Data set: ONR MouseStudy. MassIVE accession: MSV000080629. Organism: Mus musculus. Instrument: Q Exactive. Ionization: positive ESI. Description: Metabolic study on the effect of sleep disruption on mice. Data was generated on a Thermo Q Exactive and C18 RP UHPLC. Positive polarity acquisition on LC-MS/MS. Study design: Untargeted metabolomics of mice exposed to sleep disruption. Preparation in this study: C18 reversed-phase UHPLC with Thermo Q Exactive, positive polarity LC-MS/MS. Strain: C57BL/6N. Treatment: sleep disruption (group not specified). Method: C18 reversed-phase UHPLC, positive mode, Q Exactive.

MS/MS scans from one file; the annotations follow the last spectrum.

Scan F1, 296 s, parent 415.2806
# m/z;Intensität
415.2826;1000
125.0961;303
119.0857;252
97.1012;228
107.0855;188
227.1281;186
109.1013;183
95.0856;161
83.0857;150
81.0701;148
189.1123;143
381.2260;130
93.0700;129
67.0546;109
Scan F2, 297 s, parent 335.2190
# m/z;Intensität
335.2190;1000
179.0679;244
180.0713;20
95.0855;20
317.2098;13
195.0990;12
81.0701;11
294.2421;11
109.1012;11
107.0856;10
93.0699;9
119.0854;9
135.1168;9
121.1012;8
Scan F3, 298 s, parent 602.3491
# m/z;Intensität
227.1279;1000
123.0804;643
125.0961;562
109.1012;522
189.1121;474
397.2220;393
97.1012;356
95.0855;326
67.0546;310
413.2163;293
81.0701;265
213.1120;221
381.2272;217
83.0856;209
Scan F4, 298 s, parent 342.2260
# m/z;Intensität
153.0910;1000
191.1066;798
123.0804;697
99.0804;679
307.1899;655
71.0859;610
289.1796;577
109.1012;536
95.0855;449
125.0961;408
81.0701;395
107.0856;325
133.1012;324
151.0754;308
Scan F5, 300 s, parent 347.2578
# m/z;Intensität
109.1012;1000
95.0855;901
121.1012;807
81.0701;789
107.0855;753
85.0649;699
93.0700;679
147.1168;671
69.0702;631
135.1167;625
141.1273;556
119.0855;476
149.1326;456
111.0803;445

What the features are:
F1 (415.2806): Likely formula C24H40O4 ([M+Na]+, ion C24H40NaO4+).
Fragment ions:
  67.0546 C5H7+
  81.0701 C6H9+
  83.0857 C6H11+
  93.0700 C7H9+
  95.0856 C7H11+
  97.1012 C7H13+
  107.0855 C8H11+
  109.1013 C8H13+
  119.0857 C9H11+
  125.0961 C8H13O+
  189.1123 C9H17O4+
  227.1281 C12H19O4+ (loss of C12H21Na)
  415.2826 precursor
Structure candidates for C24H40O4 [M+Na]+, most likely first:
  AKML A, CC1CCCC=CCCCCCCCCC(O)CC=CC(O)CC=CC(=O)O1, p=0.04
  O=C1CCCCCCCCC(=O)CCC(=O)CCCCCCCCC(=O)CC1 (in silico), p=0.03
  not listed, p=0.93
F2 (335.2190): Likely formula C18H32O4 ([M+Na]+, ion C18H32NaO4+). Likely class: Fatty Acyls.
Fragment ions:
  81.0701 C6H9+
  95.0855 C7H11+
  109.1012 C8H13+
  179.0679 C8H12NaO3+ (loss of C10H20O)
  195.0990 C9H16NaO3+ (loss of C9H16O)
  317.2098 C18H30NaO3+ (loss of H2O)
  335.2190 precursor
F3 (602.3491): Likely formula C30H48O11 ([M+NH4]+, ion C30H52NO11+).
Fragment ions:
  67.0546 C5H7+
  81.0701 C6H9+
  83.0856 C6H11+
  95.0855 C7H11+
  97.1012 C7H13+
  109.1012 C8H13+
  123.0804 C8H11O+
  125.0961 C8H13O+
  189.1121 C9H17O4+
  213.1120 C11H17O4+
  227.1279 C12H19O4+
  381.2272 C21H33O6+
  397.2220 C21H33O7+
  413.2163 C21H33O8+ (loss of C9H19NO3)
F4 (342.2260): Likely formula C18H28O5 ([M+NH4]+, ion C18H32NO5+).
Fragment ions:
  71.0859 C5H11+
  81.0701 C6H9+
  95.0855 C7H11+
  99.0804 C6H11O+
  107.0856 C8H11+
  109.1012 C8H13+
  123.0804 C8H11O+
  125.0961 C8H13O+
  133.1012 C10H13+
  151.0754 C9H11O2+ (loss of C9H21NO3)
  153.0910 C9H13O2+ (loss of C9H19NO3)
  289.1796 C18H25O3+ (loss of 2 H2O + NH3)
  307.1899 C18H27O4+ (loss of H2O + NH3)
F5 (347.2578): The ion is C22H35O3+.
Fragment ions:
  69.0702 C5H9+
  81.0701 C6H9+
  85.0649 C5H9O+
  93.0700 C7H9+
  95.0855 C7H11+
  107.0855 C8H11+
  109.1012 C8H13+
  111.0803 C7H11O+
  119.0855 C9H11+
  121.1012 C9H13+
  135.1167 C10H15+
  141.1273 C9H17O+
  147.1168 C11H15+
  149.1326 C11H17+ (loss of C11H18O3)
